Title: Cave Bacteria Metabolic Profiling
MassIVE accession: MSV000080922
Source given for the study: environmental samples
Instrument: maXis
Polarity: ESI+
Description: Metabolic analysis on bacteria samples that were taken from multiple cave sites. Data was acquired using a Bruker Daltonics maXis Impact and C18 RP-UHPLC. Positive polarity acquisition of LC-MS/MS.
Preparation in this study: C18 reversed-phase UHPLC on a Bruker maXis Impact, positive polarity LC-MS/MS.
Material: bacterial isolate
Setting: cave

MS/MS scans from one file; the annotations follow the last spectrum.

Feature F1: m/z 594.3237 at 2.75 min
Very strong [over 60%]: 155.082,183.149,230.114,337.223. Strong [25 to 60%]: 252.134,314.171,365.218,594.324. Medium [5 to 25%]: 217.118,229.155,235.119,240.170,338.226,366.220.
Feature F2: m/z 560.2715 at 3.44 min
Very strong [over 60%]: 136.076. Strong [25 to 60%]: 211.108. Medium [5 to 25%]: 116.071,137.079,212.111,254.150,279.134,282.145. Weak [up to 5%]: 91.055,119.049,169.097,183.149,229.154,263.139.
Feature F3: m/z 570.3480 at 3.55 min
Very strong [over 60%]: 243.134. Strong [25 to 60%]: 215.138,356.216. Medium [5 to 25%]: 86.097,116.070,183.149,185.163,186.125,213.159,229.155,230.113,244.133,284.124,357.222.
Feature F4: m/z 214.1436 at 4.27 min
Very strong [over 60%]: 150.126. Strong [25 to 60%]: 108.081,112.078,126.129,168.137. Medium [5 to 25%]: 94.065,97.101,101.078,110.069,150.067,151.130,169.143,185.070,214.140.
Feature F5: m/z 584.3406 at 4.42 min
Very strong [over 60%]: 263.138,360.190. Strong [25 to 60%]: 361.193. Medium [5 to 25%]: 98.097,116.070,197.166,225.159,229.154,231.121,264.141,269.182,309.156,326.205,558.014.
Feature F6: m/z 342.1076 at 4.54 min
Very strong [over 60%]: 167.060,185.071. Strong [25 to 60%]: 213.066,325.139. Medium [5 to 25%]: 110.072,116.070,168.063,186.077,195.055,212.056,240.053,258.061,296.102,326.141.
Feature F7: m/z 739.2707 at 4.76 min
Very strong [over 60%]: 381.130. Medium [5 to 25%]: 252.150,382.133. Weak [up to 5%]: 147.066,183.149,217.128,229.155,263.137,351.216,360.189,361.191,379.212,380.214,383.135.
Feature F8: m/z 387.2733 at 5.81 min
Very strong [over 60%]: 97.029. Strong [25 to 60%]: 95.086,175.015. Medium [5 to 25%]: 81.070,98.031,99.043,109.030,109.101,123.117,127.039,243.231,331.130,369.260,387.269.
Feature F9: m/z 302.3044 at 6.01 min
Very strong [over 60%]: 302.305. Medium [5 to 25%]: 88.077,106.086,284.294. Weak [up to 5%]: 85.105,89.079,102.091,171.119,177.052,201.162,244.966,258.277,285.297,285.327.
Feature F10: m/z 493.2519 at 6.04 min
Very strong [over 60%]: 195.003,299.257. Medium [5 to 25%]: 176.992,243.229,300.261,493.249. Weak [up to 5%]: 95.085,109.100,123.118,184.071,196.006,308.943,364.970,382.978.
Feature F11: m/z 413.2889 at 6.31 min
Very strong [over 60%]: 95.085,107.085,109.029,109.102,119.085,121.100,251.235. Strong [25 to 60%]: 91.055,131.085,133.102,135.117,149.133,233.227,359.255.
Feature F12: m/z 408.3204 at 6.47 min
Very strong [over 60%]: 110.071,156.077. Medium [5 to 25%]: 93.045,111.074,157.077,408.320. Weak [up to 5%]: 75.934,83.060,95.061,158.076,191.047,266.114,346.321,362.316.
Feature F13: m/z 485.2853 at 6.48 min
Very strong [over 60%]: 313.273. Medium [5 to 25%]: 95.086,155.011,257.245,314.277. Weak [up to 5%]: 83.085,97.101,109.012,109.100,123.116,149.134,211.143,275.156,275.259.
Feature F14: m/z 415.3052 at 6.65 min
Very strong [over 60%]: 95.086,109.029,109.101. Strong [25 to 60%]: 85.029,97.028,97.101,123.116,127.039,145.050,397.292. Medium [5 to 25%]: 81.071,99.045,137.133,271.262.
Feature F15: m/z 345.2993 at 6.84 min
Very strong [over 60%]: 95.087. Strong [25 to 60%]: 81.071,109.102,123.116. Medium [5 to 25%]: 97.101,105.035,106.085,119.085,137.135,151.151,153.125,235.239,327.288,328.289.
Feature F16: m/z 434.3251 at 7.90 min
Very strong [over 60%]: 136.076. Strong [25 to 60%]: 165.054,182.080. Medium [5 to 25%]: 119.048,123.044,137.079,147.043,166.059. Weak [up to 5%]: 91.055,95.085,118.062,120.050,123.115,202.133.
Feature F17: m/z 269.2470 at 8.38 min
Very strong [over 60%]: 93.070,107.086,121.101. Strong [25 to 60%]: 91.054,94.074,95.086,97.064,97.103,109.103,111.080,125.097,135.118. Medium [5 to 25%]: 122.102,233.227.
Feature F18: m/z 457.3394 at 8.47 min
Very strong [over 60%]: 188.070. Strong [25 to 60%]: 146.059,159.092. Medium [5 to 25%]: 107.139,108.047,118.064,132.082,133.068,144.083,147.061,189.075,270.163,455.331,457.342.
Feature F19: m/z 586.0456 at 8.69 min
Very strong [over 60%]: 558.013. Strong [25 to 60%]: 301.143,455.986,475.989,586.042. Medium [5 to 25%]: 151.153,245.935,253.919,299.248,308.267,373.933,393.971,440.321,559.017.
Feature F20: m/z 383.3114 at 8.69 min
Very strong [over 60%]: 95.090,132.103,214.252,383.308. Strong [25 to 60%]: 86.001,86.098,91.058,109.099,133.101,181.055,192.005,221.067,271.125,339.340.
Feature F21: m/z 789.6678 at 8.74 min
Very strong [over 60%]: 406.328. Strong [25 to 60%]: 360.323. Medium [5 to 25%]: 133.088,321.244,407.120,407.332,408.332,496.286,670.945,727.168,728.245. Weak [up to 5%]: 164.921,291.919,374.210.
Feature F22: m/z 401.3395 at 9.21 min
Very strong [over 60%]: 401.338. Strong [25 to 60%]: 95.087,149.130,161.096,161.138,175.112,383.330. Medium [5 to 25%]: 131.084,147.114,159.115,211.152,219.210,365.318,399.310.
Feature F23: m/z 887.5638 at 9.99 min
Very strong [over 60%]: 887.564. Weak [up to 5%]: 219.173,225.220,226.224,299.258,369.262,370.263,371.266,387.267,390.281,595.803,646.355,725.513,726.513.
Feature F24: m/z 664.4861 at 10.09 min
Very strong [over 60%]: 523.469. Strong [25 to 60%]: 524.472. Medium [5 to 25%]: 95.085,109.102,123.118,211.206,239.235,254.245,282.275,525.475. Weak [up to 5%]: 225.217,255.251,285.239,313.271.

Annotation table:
F1 (594.3237): Fragments: 252.134 C12H18N3O3+, 183.149 C10H19N2O+, 155.082 C7H11N2O2+. C27H44N7O8+; most likely C27H43N7O8 as [M+H]+. No structure assigned. Confidence 1.00.
Ranked candidates for C27H43N7O8 [M+H]+: 43% CCC(C)C(NC(=O)C1CCCN1C(=O)CNC(=O)C1CCCN1)C(=O)N1CCCC1C(=O)NC(CC(N)=O)C(=O)O; 57% something else
F2 (560.2715): Composition C27H38N5O8+; not identified further.
F3 (570.3480): Assigned ions: 244.133 C15H18NO2+, 243.134 C11H19N2O4+, 229.155 C11H21N2O3+, 215.138 C10H19N2O3+. C27H48N5O8+; most likely C27H47N5O8 as [M+H]+. No structure assigned. Confidence 0.97.
F4 (214.1436): Composition C11H20NO3+; not identified further.
F5 (584.3406): C31H46N5O6+; most likely C31H45N5O6 as [M+H]+. No structure assigned. Likely class: Polypeptides.
F6 (342.1076): Peaks explained: 296.102 C16H14N3O3+, 213.066 C12H9N2O2+, 185.071 C11H9N2O+, 167.060 C11H7N2+. C17H16N3O5+; most likely C17H15N3O5 as [M+H]+. No structure assigned. Likely class: Carboxylic acids and derivatives. Confidence 0.91.
Ranked candidates for C17H15N3O5 [M+H]+: 9% O=C(O)CCC(NC(=O)c1cc2c(cn1)[nH]c1ccccc12)C(=O)O (in silico); 4% O=C(O)CCC(NC(=O)c1nccc2c1[nH]c1ccccc12)C(=O)O (in silico); 87% something else
F7 (739.2707): Composition C40H44NaO12+; not identified further.
F8 (387.2733): Fragments: 97.029 C5H5O2+, 95.086 C7H11+. Composition C21H39O6+; not identified further. Confidence 0.93.
F9 (302.3044): Fragments: 284.294 C18H38NO+, 106.086 C4H12NO2+. Composition C18H40NO2+; not identified further. Confidence 0.91.
Ranked candidates for C18H36O2 [M+NH4]+: 25% stearic acid, CCCCCCCCCCCCCCCCCC(=O)O; 75% something else
F10 (493.2519): [M+Na]+ of LPG 15:0, C21H43O9P.
F11 (413.2889): Peaks explained: 251.235 C17H31O+, 121.100 C9H13+, 119.085 C9H11+, 109.102 C8H13+, 107.085 C8H11+, 95.085 C7H11+. Composition C23H41O6+; not identified further. Confidence 0.91.
F12 (408.3204): C23H42N3O3+; most likely C23H41N3O3 as [M+H]+. No structure assigned.
Ranked candidates for C23H41N3O3 [M+H]+: 25% CCCCCCCCCCCCCCCCC(=O)NC(Cc1ncc[nH]1)C(=O)O; 13% 2-(heptadecanoylamino)-3-(1H-imidazol-5-yl)propanoic acid, CCCCCCCCCCCCCCCCC(=O)NC(Cc1cnc[nH]1)C(=O)O (in silico); 62% something else
F13 (485.2853): Tentative: LPG 16:0 (C22H45O9P, [M+H]+).
F14 (415.3052): Composition C23H43O6+; not identified further.
F15 (345.2993): Fragment formulas: 109.102 C8H13+, 95.087 C7H11+, 81.071 C6H9+. Composition C20H41O4+; not identified further. Confidence 0.97.
F16 (434.3251): C26H43NO4, [M+H]+, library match (level 2). SMILES C(CCC)CCCCCCCCCCCCC(=O)NC(Cc1ccc(O)cc1)C(=O)O Chain isomers are possible.
F17 (269.2470): Composition C17H33O2+; not identified further.
F18 (457.3394): Fragment formulas: 188.070 C11H10NO2+, 159.092 C10H11N2+, 146.059 C9H8NO+. C28H45N2O3+; most likely C28H44N2O3 as [M+H]+. No structure assigned. Confidence 0.89.
F19 (586.0456): Unknown.
F20 (383.3114): No annotation.
F21 (789.6678): C46H90N2NaO6+; most likely C23H45NO3 as [2M+Na]+. No structure assigned. This ion alone may not settle the call. Confidence 0.93.
F22 (401.3395): Composition C27H45O2+; not identified further.
Ranked candidates for C27H44O2 [M+H]+: 11% alfacalcidol, C=C1C(=CC=C2CCCC3(C)C2CCC3C(C)CCCC(C)C)CC(O)CC1O; 9% 7-Oxocholesterol, CC(C)CCCC(C)C1CCC2C3C(=O)C=C4CC(O)CCC4(C)C3CCC12C; 4% cholesta-5,7-dien-3beta,25-diol, CC(CCCC(C)(C)O)C1CCC2C3=CC=C4CC(O)CCC4(C)C3CCC21C; 76% something else
F23 (887.5638): Unassigned.
F24 (664.4861): Fragment formulas: 239.235 C16H31O+, 211.206 C14H27O+, 95.085 C7H11+. Composition C35H71NO8P+; not identified further. Confidence 1.00.
